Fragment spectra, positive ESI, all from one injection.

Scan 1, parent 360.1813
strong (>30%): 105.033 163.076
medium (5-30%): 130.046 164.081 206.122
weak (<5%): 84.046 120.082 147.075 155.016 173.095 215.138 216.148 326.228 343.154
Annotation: The ion is C20H26NO5+. (p = 0.96). Retention 2.0 min.
Peak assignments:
105.033 C7H5O+
163.076 C10H11O2+
343.154 C20H23O5+ (loss of NH3)

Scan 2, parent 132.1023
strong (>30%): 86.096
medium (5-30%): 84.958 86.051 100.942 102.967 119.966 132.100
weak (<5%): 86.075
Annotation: C6H14NO2+; most likely C6H13NO2 as [M+H]+. No structure assigned. Class: Carboxylic acids and derivatives. (p = 0.99). Retention 2.0 min.
Peak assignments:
86.096 C5H12N+ (loss of CH2O2)
Possible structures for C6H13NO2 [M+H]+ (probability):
18% Isoleucine, CCC(C)C(N)C(=O)O
5% Leucine, CC(C)CC(N)C(=O)O
77% not listed

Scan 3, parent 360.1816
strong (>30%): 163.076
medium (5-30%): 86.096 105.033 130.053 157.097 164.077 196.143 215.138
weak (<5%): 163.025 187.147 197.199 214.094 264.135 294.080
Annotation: The ion is C20H26NO5+. Class: Benzene and substituted derivatives. (p = 0.98). Retention 2.0 min.
Peak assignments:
86.096 C5H12N+
105.033 C7H5O+
163.076 C10H11O2+

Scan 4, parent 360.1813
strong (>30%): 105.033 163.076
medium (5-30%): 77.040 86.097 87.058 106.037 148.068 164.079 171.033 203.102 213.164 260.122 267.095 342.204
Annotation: The ion is C20H26NO5+. (p = 0.99). Retention 2.2 min.
Peak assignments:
86.097 C5H12N+
105.033 C7H5O+
163.076 C10H11O2+
213.164 C16H21+

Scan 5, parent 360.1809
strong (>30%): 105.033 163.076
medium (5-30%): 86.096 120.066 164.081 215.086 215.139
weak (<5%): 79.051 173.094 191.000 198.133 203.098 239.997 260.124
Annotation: The ion is C20H26NO5+. (p = 0.97). Retention 2.2 min.
Peak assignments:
86.096 C5H12N+
105.033 C7H5O+
120.066 C4H10NO3+
163.076 C10H11O2+
215.086 C17H11+

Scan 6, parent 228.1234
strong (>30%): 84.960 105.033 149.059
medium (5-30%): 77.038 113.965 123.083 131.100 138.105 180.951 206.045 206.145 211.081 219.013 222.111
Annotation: The ion is C11H18NO4+. (p = 0.94). Retention 2.2 min.
Peak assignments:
77.038 C6H5+
105.033 C7H5O+
149.059 C9H9O2+ (loss of C2H9NO2)
Possible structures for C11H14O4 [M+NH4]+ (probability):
32% 2-(2-Hydroxyethoxy)ethyl benzoate, O=C(OCCOCCO)c1ccccc1
4% 2-(methoxymethoxy)ethyl benzoate, COCOCCOC(=O)c1ccccc1
64% not listed

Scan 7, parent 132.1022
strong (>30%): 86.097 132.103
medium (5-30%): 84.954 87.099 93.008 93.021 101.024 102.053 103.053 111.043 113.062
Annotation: C6H14NO2+; most likely C6H13NO2 as [M+H]+. No structure assigned. (p = 0.97). Retention 2.3 min.
Peak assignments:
86.097 C5H12N+ (loss of CH2O2)
132.103 C6H14NO2+ (precursor)
Possible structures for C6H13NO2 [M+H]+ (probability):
30% Leucine, CC(C)CC(N)C(=O)O
4% Isoleucine, CCC(C)C(N)C(=O)O
66% not listed

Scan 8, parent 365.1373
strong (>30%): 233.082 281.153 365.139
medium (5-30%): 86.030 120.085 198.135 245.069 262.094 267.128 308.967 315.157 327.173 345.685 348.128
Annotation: Unknown. Retention 2.3 min.

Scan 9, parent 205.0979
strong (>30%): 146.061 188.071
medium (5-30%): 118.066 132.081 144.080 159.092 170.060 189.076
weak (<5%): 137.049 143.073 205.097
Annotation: C11H12N2O2, seen as [M+H]+. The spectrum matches Tryptophan, c1(CC(N)C(=O)O)c[nH]c2ccccc12 (MSI level 2). Could also be O=C(O)CNCc1c[nH]c2ccccc12. Belongs to Indoles and derivatives. Retention 2.4 min.
Peak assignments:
118.066 C8H8N+ (loss of C3H5NO2)
132.081 C9H10N+ (loss of C2H3NO2)
146.061 C9H8NO+ (loss of C2H5NO)
159.092 C10H11N2+ (loss of CH2O2)
170.060 C11H8NO+ (loss of H2O + NH3)
188.071 C11H10NO2+ (loss of NH3)
205.097 C11H13N2O2+ (precursor)

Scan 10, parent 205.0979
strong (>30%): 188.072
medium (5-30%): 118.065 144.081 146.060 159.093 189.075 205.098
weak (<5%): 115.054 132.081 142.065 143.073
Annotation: C11H12N2O2, seen as [M+H]+. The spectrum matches Tryptophan, NC(Cc1c[nH]c2ccccc12)C(=O)O (MSI level 2). The spectrum does not separate it from O=C(O)CNCc1c[nH]c2ccccc12. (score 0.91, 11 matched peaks). Retention 2.4 min.
Peak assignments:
115.054 C9H7+ (loss of C2H6N2O2)
118.065 C8H8N+ (loss of C3H5NO2)
132.081 C9H10N+ (loss of C2H3NO2)
142.065 C10H8N+ (loss of CH5NO2)
144.081 C10H10N+ (loss of CH3NO2)
146.060 C9H8NO+ (loss of C2H5NO)
159.093 C10H11N2+ (loss of CH2O2)
188.072 C11H10NO2+ (loss of NH3)
205.098 C11H13N2O2+ (precursor)

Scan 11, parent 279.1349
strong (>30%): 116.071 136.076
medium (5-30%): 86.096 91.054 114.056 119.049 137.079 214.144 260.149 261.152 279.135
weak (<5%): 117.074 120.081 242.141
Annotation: Formula C14H18N2O4, ion [M+H]+. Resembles tyrosyl-proline (NC(Cc1ccc(O)cc1)C(=O)N1CCCC1C(=O)O) but not peak for peak; possibly an isomer. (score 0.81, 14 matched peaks). Retention 2.5 min.
Peak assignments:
86.096 C5H12N+
91.054 C7H7+
116.071 C5H10NO2+
119.049 C8H7O+
120.081 C8H10N+
136.076 C8H10NO+
279.135 C14H19N2O4+ (precursor)

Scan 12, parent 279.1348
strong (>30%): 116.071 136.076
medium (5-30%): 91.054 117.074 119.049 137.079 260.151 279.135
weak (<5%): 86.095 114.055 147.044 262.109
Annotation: Level 2: tyrosyl-proline | C14H18N2O4 | [M+H]+ | NC(Cc1ccc(O)cc1)C(=O)N1CCCC1C(=O)O. Class: Organic acids and derivatives > Carboxylic acids and derivatives. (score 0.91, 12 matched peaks). Retention 2.5 min.
Peak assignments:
91.054 C7H7+ benzyl/tropylium
114.055 C5H8NO2+ from *N1CCCC1C(=O)O
116.071 C5H10NO2+ from *N1CCCC1C(=O)O
119.049 C8H7O+
136.076 C8H10NO+ tyrosine immonium
147.044 C9H7O2+
279.135 C14H19N2O4+ (precursor)

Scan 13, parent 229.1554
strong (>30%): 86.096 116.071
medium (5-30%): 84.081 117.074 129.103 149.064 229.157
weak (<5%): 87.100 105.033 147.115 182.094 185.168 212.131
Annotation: C11H21N2O3+; most likely C11H20N2O3 as [M+H]+. No structure assigned. Class: Carboxylic acids and derivatives. (p = 0.96). Retention 2.5 min.
Peak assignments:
84.081 C5H10N+
86.096 C5H12N+
116.071 C5H10NO2+
129.103 C6H13N2O+
229.157 C11H21N2O3+ (precursor)
Possible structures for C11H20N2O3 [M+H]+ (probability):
18% H-Ile-Pro-OH, CCC(C)C(N)C(=O)N1CCCC1C(=O)O
14% Leucylproline, CC(C)CC(N)C(=O)N1CCCC1C(=O)O
68% not listed

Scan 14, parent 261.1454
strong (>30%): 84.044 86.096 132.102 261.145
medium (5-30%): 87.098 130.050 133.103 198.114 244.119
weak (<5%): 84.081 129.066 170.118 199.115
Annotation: [M+H]+, C11H20N2O5, CC(C)CC(NC(=O)CCC(N)C(=O)O)C(=O)O, gamma-Glutamylleucine [level 2] Stereochemistry is not determined. (Organic acids and derivatives / Carboxylic acids and derivatives). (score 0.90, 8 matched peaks). Retention 2.5 min.
Peak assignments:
84.044 C4H6NO+
86.096 C5H12N+
130.050 C5H8NO3+
132.102 C6H14NO2+
170.118 C9H16NO2+ (loss of C2H5NO3)
244.119 C11H18NO5+ (loss of NH3)
261.145 C11H21N2O5+ (precursor)

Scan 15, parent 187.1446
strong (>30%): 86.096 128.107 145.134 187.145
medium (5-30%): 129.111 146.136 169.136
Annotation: Putatively N-(5-acetamidopentyl)acetamide (C9H18N2O2, [M+H]+): CC(=O)NCCCCCNC(C)=O. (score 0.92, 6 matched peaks). Retention 2.5 min.
Peak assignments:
86.096 C5H12N+
128.107 C7H14NO+ from *CCCCCNC(C)=O
145.134 C7H17N2O+ (loss of C2H2O)
187.145 C9H19N2O2+ (precursor)

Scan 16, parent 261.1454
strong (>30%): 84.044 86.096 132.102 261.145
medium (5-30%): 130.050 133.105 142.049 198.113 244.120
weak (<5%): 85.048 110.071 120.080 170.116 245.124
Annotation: Neutral formula C11H20N2O5 ([M+H]+); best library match gamma-Glutamylleucine, SMILES CC(C)CC(NC(=O)CCC(N)C(=O)O)C(=O)O. Regioisomers cannot be ruled out by MS2. Compound class: Organic acids and derivatives / Carboxylic acids and derivatives. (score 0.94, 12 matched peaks). Retention 2.6 min.
Peak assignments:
84.044 C4H6NO+
86.096 C5H12N+
130.050 C5H8NO3+
132.102 C6H14NO2+
142.049 C6H8NO3+
198.113 C10H16NO3+ (loss of CH5NO2)
261.145 C11H21N2O5+ (precursor)

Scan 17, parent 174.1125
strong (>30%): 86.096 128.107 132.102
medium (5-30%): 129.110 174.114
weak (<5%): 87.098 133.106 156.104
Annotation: Neutral formula C8H15NO3 ([M+H]+); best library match N-acetyl-l-leucine, SMILES CC(=O)NC(CC(C)C)C(=O)O. Isomers are not excluded. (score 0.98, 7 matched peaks). Retention 2.8 min.
Peak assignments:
86.096 C5H12N+ (loss of C3H4O3)
128.107 C7H14NO+ (loss of CH2O2)
132.102 C6H14NO2+ (loss of C2H2O)
174.114 C8H16NO3+ (precursor)

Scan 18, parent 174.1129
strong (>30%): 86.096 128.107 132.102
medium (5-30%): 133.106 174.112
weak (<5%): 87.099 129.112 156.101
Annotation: Putatively N-acetyl-l-leucine (C8H15NO3, [M+H]+): CC(=O)NC(CC(C)C)C(=O)O A positional isomer or stereoisomer could give the same spectrum. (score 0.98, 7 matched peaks). Retention 2.8 min.
Peak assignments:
86.096 C5H12N+ (loss of C3H4O3)
128.107 C7H14NO+ (loss of CH2O2)
132.102 C6H14NO2+ (loss of C2H2O)
156.101 C8H14NO2+ (loss of H2O)
174.112 C8H16NO3+ (precursor)

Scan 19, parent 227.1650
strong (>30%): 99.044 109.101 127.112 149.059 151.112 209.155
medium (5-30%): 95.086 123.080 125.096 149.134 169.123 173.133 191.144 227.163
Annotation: The ion is C13H23O3+. (p = 1.00). Retention 2.9 min.
Peak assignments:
95.086 C7H11+
99.044 C5H7O2+
109.101 C8H13+
123.080 C8H11O+
125.096 C8H13O+
127.112 C8H15O+
151.112 C10H15O+ (loss of C3H8O2)
169.123 C10H17O2+ (loss of C3H6O)
173.133 C13H17+ (loss of 3 H2O)
191.144 C13H19O+ (loss of 2 H2O)
209.155 C13H21O2+ (loss of H2O)
227.163 C13H23O3+ (precursor)

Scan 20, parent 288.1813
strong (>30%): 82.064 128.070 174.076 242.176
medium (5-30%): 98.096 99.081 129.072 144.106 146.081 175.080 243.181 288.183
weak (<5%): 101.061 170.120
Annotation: C14H26NO5+; most likely C14H25NO5 as [M+H]+. No structure assigned. Class: Carboxylic acids and derivatives. (p = 0.97). Retention 2.9 min.
Peak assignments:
82.064 C5H8N+
98.096 C6H12N+
99.081 C6H11O+
101.061 C5H9O2+
128.070 C6H10NO2+
146.081 C6H12NO3+
174.076 C7H12NO4+
288.183 C14H26NO5+ (precursor)

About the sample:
Sample origin: Homo sapiens
Acquired on: maXis
Preparation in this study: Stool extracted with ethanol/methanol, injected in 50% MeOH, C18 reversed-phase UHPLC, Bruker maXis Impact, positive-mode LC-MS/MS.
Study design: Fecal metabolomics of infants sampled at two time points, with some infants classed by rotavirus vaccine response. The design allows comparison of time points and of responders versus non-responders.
Sample metadata: recent antibiotic use: <6 months; material: stool; clinical group: rotavirus vaccine non-responder; extract: ethanol extraction
Title: CMI - UVA Fecal Metabolomics 10.11.2018
Accession: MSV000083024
